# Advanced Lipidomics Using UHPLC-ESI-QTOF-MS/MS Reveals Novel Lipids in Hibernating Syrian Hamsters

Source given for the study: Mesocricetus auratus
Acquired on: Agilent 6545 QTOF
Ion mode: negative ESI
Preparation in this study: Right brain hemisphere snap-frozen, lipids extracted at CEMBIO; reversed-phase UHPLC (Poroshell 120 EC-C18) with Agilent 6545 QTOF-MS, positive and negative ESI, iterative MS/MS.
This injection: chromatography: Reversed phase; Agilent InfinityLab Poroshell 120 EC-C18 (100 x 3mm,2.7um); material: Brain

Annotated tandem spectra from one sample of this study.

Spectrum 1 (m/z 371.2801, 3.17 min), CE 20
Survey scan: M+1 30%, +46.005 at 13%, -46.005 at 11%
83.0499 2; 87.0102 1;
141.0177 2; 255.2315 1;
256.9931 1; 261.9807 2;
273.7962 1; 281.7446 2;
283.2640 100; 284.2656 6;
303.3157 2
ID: Ion formula C21H39O5-; adduct and structure open. Likely class: Fatty Acyls. (p = 1.00).
Peak formulas, by exact mass: 283.2640 C18H35O2- (C3H4O3 lost)

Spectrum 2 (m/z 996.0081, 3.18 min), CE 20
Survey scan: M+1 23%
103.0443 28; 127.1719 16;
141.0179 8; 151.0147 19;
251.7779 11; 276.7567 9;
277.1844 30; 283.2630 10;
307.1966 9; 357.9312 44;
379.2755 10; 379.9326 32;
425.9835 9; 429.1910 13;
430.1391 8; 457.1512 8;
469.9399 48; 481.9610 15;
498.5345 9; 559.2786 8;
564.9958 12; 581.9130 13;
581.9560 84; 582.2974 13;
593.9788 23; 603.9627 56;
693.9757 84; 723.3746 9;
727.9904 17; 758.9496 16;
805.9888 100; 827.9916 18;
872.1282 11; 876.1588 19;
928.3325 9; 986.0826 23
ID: No confident match or formula.

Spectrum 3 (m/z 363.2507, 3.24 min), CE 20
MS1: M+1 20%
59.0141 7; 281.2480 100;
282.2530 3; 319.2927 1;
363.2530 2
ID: Ion C20H36NaO4-, likely [M+Na-2H]- of C20H38O4; structure open. Another ion of the same compound would help confirm this. (p = 0.93).
Peak formulas, by exact mass: 59.0141 C2H3O2-; 281.2480 C18H33O2- (C2H3NaO2 lost); 363.2530 C20H36NaO4- precursor

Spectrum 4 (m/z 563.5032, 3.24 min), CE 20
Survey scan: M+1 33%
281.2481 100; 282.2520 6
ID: Ion formula C36H67O4-; adduct and structure open. Likely class: Fatty Acyls. (p = 0.99).
Peak formulas, by exact mass: 281.2481 C18H33O2-

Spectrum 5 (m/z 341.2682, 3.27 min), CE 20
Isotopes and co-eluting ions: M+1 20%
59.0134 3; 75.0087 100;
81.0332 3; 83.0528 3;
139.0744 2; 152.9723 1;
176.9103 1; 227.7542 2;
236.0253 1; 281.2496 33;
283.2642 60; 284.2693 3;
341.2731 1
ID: Ion formula C20H37O4-; adduct and structure open. (p = 1.00).
Peak formulas, by exact mass: 75.0087 C2H3O3-; 283.2642 C18H35O2- (C2H2O2 lost)

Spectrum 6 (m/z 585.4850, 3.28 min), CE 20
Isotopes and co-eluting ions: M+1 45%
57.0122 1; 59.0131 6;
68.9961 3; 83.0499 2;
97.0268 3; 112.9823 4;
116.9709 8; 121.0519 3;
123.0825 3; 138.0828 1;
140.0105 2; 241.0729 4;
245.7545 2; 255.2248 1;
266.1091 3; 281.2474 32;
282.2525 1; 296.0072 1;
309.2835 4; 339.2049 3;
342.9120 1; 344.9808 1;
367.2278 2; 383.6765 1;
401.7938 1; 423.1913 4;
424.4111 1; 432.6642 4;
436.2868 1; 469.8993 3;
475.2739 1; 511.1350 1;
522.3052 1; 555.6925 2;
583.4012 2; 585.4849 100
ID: Ion formula C36H66NaO4-; adduct and structure open. Another ion of the same compound would help confirm this. (p = 0.97).
Peak formulas, by exact mass: 59.0131 C2H3O2-; 68.9961 CH2NaO2-; 83.0499 C5H7O-; 97.0268 C3H6NaO2-; 281.2474 C18H33O2-; 585.4849 C36H66NaO4- precursor

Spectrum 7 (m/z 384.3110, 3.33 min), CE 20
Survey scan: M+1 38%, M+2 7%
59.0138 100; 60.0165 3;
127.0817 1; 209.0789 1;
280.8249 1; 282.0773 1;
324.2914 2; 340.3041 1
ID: Ion formula C22H42NO4-; adduct and structure open. (p = 0.94).
Peak formulas, by exact mass: 59.0138 C2H3O2-
Ranked candidates for C22H43NO4 [M-H]-: [(2R,3S)-2-acetamido-1-hydroxyoctadecan-3-yl] acetate, CCCCCCCCCCCCCCCC(OC(C)=O)C(CO)NC(C)=O: 0.14; 1,2-diacetylsphingosine, CCCCCCCCCCCCCCCC(O)C(COC(C)=O)NC(C)=O: 0.06; not listed: 0.80

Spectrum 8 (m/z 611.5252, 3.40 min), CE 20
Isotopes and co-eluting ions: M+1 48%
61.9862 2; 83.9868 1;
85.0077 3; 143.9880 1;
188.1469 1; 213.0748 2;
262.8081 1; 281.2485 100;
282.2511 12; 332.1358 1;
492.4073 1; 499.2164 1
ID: Tentative composition C37H71O6-.
Peak formulas, by exact mass: 281.2485 C18H33O2-

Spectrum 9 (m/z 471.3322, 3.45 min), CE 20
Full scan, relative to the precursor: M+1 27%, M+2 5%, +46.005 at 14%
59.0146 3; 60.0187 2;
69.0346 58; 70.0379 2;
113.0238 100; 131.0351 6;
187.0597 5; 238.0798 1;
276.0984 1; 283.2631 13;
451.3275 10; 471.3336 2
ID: Ion C26H47O7-; neutral C26H48O7, RDBE 3; structure open.
Peak formulas, by exact mass: 69.0346 C4H5O-; 113.0238 C5H5O3-; 131.0351 C5H7O4-; 283.2631 C18H35O2- (C8H12O5 lost); 471.3336 C26H47O7- precursor

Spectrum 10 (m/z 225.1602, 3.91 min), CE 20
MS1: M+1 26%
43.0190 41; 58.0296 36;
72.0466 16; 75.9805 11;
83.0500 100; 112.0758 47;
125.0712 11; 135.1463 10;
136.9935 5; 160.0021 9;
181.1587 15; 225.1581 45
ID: Ion formula C12H21N2O2-; adduct and structure open. (p = 0.93).
Peak formulas, by exact mass: 43.0190 C2H3O- (C10H18N2O lost); 58.0296 C2H4NO- (C10H17NO lost); 83.0500 C5H7O- (C7H14N2O lost); 112.0758 C6H10NO- (C6H11NO lost); 125.0712 C6H9N2O- (C6H12O lost); 225.1581 C12H21N2O2- precursor

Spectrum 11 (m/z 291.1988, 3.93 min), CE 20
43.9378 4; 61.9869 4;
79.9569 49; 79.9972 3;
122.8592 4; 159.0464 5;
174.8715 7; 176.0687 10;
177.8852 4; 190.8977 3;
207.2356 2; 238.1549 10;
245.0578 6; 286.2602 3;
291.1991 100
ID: Unknown.

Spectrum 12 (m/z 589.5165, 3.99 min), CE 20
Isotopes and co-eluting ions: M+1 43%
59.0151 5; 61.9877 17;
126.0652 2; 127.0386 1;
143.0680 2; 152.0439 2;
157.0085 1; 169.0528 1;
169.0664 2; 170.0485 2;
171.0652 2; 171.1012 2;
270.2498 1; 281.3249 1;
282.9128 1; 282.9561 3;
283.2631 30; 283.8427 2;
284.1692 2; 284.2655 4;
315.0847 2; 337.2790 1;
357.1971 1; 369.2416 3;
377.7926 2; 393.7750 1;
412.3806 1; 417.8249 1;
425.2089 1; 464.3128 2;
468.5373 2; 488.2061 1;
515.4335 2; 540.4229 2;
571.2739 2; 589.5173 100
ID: Ion formula C36H70NaO4-; adduct and structure open. Another ion of the same compound would help confirm this. (p = 0.98).
Peak formulas, by exact mass: 143.0680 C5H12NaO3-; 283.2631 C18H35O2-; 589.5173 C36H70NaO4- precursor

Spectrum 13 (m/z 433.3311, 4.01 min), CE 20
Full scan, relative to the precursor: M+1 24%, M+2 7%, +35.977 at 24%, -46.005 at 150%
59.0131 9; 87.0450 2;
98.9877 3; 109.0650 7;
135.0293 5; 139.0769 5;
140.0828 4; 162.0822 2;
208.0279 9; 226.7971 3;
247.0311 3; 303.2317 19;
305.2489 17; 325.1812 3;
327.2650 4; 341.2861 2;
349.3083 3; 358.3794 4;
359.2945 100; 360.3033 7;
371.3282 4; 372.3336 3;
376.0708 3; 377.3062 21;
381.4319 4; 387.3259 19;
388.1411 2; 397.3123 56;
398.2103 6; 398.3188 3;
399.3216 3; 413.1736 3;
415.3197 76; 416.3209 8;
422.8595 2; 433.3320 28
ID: Ion formula C27H45O4-; adduct and structure open. (p = 1.00).
Peak formulas, by exact mass: 59.0131 C2H3O2-; 109.0650 C7H9O-; 139.0769 C8H11O2-; 303.2317 C20H31O2- (C7H14O2 lost); 305.2489 C20H33O2- (C7H12O2 lost); 359.2945 C24H39O2- (C3H6O2 lost); 377.3062 C24H41O3- (C3H4O lost); 387.3259 C26H43O2- (CH2O2 lost); 415.3197 C27H43O3- (H2O lost); 433.3320 C27H45O4- precursor

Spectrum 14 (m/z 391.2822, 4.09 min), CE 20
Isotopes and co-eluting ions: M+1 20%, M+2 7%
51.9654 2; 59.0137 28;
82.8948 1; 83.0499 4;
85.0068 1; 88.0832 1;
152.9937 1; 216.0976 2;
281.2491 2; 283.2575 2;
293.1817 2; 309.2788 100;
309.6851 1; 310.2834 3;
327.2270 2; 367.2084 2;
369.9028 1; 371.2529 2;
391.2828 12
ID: Ion formula C22H40NaO4-; adduct and structure open. Likely class: Fatty Acyls. Another ion of the same compound would help confirm this. (p = 0.94).
Peak formulas, by exact mass: 59.0137 C2H3O2-; 309.2788 C20H37O2- (C2H3NaO2 lost); 391.2828 C22H40NaO4- precursor

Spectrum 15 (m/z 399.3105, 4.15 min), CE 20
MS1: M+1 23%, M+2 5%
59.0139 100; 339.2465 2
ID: Ion formula C23H43O5-; adduct and structure open. (p = 0.97).
Peak formulas, by exact mass: 59.0139 C2H3O2-

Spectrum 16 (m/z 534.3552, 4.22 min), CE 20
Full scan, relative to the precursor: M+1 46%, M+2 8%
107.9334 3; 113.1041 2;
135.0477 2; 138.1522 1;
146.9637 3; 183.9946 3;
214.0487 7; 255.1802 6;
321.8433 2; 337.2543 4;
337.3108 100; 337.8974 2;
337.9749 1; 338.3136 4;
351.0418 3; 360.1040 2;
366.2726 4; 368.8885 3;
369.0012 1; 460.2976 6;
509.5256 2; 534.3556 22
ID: LPE 22:1, C27H54NO7P, [M-H]-; lysophosphatidylethanolamine by its class-specific fragments. The chain is known only by its carbons and double bonds.
Peak formulas, by exact mass: 214.0487 C5H13NO6P-; 337.2543 C24H33O- (C3H20NO6P lost); 337.3108 C22H41O2- (C5H12NO5P lost); 534.3556 C27H53NO7P- precursor

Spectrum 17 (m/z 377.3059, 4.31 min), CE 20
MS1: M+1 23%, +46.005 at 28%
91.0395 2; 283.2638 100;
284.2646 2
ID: Ion formula C24H41O3-; adduct and structure open. (p = 0.95).
Peak formulas, by exact mass: 283.2638 C18H35O2- (C6H6O lost)

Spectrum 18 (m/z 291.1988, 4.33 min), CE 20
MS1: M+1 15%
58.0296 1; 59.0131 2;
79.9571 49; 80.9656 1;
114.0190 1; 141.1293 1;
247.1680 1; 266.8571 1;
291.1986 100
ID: Ion C15H31O3S-, likely [M-H]- of C15H32O3S; structure open. (p = 0.98).
Ranked candidates for C15H32O3S [M-H]-: pentadecane-1-sulfonic acid, CCCCCCCCCCCCCCCS(=O)(=O)O: 0.25; not listed: 0.75
